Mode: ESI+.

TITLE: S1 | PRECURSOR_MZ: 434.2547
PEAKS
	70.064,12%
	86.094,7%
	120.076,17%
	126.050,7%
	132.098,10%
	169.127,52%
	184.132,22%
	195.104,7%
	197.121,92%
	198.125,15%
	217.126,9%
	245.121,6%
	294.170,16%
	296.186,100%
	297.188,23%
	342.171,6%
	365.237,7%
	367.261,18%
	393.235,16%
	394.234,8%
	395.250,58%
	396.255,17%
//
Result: No annotation. Eluted at 296 s.

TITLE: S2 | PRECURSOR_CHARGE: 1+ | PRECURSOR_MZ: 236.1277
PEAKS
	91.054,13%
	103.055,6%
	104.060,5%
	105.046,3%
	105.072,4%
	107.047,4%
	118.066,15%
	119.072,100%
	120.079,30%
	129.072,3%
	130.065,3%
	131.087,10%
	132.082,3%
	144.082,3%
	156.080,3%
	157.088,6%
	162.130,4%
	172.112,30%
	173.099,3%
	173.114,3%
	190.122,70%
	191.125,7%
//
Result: C13H18NO3+; most likely C13H17NO3 as [M+H]+. No structure assigned. Likely class: Carboxylic acids and derivatives. Confidence 0.95. Eluted at 64 s.
Possible structures for C13H17NO3 [M+H]+ (probability): CC(=O)C(C)NC(Cc1ccccc1)C(=O)O (in silico) 0.19; not listed 0.81

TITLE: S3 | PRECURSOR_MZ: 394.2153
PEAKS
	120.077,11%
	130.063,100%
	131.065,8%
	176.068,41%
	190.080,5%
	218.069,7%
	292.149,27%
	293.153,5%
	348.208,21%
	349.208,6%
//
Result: No confident match or formula. Eluted at 402 s.

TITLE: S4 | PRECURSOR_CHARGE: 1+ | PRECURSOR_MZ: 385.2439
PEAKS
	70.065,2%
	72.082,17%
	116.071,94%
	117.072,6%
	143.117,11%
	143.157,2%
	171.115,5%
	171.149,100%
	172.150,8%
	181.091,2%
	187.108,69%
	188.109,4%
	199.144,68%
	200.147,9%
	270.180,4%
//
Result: C18H33N4O5+; most likely C18H32N4O5 as [M+H]+. No structure assigned. Likely class: Polypeptides. Confidence 0.99. Eluted at 113 s.
Possible structures for C18H32N4O5 [M+H]+ (probability): CC(NC(=O)C(NC(=O)C(N)C(C)C)C(C)C)C(=O)N1CCCC1C(=O)O (in silico) 0.22; not listed 0.78

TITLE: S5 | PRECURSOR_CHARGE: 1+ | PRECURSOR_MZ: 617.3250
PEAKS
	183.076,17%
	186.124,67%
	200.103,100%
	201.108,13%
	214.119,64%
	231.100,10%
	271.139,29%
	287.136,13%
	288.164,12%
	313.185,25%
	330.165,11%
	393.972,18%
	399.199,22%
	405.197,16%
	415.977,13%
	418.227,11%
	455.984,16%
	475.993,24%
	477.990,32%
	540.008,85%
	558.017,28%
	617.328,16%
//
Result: C25H45N8O10+; most likely C25H44N8O10 as [M+H]+. No structure assigned. Confidence 0.96. Eluted at 75 s.

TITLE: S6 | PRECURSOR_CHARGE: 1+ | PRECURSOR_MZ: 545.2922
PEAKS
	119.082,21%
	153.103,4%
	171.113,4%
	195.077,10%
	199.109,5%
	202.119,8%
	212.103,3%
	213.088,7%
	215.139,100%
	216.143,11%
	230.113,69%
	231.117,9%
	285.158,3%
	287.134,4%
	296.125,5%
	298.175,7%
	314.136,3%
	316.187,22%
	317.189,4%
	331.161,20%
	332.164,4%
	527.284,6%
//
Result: C23H41N6O9+; most likely C23H40N6O9 as [M+H]+. No structure assigned. Likely class: Carboxylic acids and derivatives. Confidence 0.99. Eluted at 69 s.
Possible structures for C23H40N6O9 [M+H]+ (probability): CC(C)C(NC(=O)C1CCCN1C(=O)C(NC(=O)C(CCC(N)=O)NC(=O)C(N)C(C)O)C(C)O)C(=O)O (in silico) 0.22; not listed 0.78

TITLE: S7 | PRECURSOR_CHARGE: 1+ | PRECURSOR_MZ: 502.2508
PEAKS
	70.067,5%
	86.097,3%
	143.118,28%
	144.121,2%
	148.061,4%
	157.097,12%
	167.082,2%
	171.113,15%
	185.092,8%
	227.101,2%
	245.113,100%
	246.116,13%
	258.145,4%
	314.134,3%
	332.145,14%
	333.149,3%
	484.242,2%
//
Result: C21H36N5O9+; most likely C21H35N5O9 as [M+H]+. No structure assigned. Likely class: Polypeptides. Confidence 1.00. Eluted at 91 s.

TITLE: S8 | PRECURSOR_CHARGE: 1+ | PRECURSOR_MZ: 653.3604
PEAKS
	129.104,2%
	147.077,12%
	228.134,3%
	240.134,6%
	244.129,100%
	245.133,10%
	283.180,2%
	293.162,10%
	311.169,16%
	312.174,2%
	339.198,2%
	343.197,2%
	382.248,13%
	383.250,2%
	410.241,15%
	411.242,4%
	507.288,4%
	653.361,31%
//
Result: C29H49N8O9+; most likely C29H48N8O9 as [M+H]+. No structure assigned. Likely class: Carboxylic acids and derivatives. Confidence 0.95. Eluted at 61 s.

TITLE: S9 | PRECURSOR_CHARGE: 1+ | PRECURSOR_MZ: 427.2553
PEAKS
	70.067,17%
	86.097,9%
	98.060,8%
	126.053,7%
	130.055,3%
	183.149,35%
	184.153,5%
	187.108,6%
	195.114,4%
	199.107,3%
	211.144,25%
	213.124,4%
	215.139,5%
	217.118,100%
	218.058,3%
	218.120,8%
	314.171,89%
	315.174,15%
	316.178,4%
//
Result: C20H35N4O6+; most likely C20H34N4O6 as [M+H]+. No structure assigned. Likely class: Polypeptides. Confidence 0.97. Eluted at 90 s.
Possible structures for C20H34N4O6 [M+H]+ (probability): CC(C)CC(N)C(=O)N1CCCC1C(=O)N1CCCC1C(=O)NC(C(=O)O)C(C)O (in silico) 0.12; CCC(C)C(N)C(=O)N1CCCC1C(=O)N1CCCC1C(=O)NC(C(=O)O)C(C)O (in silico) 0.08; not listed 0.80

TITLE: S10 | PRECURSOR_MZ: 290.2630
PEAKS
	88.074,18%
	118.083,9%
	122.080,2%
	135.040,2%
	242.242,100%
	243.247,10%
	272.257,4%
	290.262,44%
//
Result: Unknown. Eluted at 349 s.

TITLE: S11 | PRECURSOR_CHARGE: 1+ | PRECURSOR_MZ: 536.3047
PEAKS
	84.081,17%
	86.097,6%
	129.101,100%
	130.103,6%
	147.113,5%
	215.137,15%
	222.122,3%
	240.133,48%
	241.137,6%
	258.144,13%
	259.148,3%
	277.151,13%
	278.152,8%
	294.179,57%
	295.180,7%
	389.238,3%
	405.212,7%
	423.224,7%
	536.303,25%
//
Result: C26H42N5O7+; most likely C26H41N5O7 as [M+H]+. No structure assigned. Confidence 0.97. Eluted at 151 s.

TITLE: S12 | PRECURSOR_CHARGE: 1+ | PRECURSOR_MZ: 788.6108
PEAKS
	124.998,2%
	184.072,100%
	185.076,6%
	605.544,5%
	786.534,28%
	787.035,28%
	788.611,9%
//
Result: Ion formula C44H87NO8P+; adduct and structure open. Likely class: Glycerophospholipids. Confidence 0.99. Eluted at 607 s.

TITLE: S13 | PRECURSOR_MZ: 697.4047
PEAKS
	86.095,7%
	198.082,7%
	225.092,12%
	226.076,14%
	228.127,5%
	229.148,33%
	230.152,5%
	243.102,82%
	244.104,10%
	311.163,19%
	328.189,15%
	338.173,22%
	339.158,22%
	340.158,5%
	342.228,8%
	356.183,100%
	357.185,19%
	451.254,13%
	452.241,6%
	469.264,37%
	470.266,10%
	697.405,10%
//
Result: Not annotated. Eluted at 260 s.

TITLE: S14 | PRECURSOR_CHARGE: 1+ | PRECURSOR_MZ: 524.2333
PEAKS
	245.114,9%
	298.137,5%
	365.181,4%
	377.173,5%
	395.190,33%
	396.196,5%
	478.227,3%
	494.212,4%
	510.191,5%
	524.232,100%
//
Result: C21H35N5NaO9+; most likely C21H35N5O9 as [M+Na]+. No structure assigned. Likely class: Polypeptides. This ion alone may not settle the call. Confidence 0.93. Eluted at 92 s.

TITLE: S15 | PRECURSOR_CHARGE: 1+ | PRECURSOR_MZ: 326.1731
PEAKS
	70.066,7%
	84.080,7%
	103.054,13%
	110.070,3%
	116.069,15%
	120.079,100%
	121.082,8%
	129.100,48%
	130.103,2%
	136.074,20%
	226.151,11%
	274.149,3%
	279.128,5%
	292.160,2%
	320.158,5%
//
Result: [M+H]+ of FA 11:4 amide of phenylalanine, C20H23NO3; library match, given at the level the spectrum supports. Double-bond position and branching are not determined. Class: N-acyl amide. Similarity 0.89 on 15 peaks. Eluted at 208 s.

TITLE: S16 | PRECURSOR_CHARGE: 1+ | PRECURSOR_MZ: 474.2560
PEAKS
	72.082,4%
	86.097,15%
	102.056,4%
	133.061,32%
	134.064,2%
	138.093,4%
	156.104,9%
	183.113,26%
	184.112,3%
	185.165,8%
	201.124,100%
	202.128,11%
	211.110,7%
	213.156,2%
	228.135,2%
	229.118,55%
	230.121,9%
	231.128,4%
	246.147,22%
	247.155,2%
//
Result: Ion formula C20H36N5O8+; adduct and structure open. Confidence 1.00. Eluted at 60 s.

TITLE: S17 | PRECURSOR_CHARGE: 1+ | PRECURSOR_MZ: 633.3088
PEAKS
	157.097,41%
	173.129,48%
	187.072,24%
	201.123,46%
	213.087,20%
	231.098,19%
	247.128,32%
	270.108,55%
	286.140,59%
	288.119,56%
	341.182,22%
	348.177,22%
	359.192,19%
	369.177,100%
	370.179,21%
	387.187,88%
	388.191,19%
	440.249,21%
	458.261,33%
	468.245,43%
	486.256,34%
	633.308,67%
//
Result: C26H45N6O12+; most likely C26H44N6O12 as [M+H]+. No structure assigned. Likely class: Carboxylic acids and derivatives. Confidence 1.00. Eluted at 69 s.
Possible structures for C26H44N6O12 [M+H]+ (probability): CC(C)C(N)C(=O)NCC(=O)NC(CCC(=O)O)C(=O)NC(C(=O)NC(C(=O)NC(CCC(=O)O)C(=O)O)C(C)C)C(C)O (in silico) 0.15; not listed 0.85

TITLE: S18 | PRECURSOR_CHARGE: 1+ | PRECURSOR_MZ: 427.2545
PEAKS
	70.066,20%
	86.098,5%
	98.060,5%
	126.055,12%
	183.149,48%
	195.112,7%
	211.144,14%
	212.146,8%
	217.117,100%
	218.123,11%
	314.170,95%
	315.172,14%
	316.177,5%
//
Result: C20H35N4O6+; most likely C20H34N4O6 as [M+H]+. No structure assigned. Likely class: Polypeptides. Confidence 0.97. Eluted at 121 s.
Possible structures for C20H34N4O6 [M+H]+ (probability): CC(C)CC(N)C(=O)N1CCCC1C(=O)N1CCCC1C(=O)NC(C(=O)O)C(C)O (in silico) 0.12; CCC(C)C(N)C(=O)N1CCCC1C(=O)N1CCCC1C(=O)NC(C(=O)O)C(C)O (in silico) 0.08; not listed 0.80

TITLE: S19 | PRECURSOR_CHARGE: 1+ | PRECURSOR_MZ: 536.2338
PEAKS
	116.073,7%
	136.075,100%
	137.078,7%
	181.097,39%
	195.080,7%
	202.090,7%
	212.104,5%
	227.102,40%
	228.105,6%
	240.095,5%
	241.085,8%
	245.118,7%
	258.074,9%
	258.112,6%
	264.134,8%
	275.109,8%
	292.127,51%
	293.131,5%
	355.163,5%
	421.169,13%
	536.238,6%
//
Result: C24H34N5O9+; most likely C24H33N5O9 as [M+H]+. No structure assigned. Confidence 0.99. Eluted at 81 s.
Possible structures for C24H33N5O9 [M+H]+ (probability): NC(=O)CCC(NC(=O)C(N)Cc1ccc(O)cc1)C(=O)NC(CCC(=O)O)C(=O)N1CCCC1C(=O)O (in silico) 0.23; not listed 0.77

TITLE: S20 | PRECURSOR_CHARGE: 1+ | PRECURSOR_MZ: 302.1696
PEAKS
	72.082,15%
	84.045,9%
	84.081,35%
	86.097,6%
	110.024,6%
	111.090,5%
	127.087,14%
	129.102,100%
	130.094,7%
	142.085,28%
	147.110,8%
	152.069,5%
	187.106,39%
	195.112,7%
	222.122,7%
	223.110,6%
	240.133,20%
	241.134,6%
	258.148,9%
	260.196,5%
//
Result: Ion formula C13H24N3O5+; adduct and structure open. Confidence 0.97. Eluted at 145 s.

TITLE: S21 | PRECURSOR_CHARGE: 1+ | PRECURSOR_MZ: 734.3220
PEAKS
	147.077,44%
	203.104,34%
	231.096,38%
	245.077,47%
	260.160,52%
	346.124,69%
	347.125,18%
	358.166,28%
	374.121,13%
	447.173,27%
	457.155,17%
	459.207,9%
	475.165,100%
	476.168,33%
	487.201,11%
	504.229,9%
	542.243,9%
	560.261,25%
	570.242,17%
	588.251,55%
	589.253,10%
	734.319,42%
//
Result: C29H48N7O15+; most likely C29H47N7O15 as [M+H]+. No structure assigned. Confidence 0.94. Eluted at 76 s.

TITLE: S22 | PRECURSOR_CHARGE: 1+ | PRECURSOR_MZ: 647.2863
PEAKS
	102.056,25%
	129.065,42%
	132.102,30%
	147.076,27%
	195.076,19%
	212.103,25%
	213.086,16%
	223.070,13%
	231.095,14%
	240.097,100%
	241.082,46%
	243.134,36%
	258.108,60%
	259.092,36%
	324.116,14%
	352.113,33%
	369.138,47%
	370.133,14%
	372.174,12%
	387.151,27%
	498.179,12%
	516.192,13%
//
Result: C26H43N6O13+; most likely C26H42N6O13 as [M+H]+. No structure assigned. Confidence 0.99. Eluted at 127 s.
Possible structures for C26H42N6O13 [M+H]+ (probability): CC(C)CC(NC(=O)C(CCC(=O)O)NC(=O)C(CCC(=O)O)NC(=O)C(CCC(N)=O)NC(=O)C(N)CCC(=O)O)C(=O)O (in silico) 0.11; CCC(C)C(NC(=O)C(CCC(=O)O)NC(=O)C(CCC(=O)O)NC(=O)C(CCC(N)=O)NC(=O)C(N)CCC(=O)O)C(=O)O (in silico) 0.08; not listed 0.81

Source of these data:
Source given for the study: food metagenome
Instrument: maXis
Run details: method: C18 reverse phase, positive ESI, maXis Impact HD; extract: ethanol-water; material: food
Study: GFOP - Food - Plate1-26;28
MassIVE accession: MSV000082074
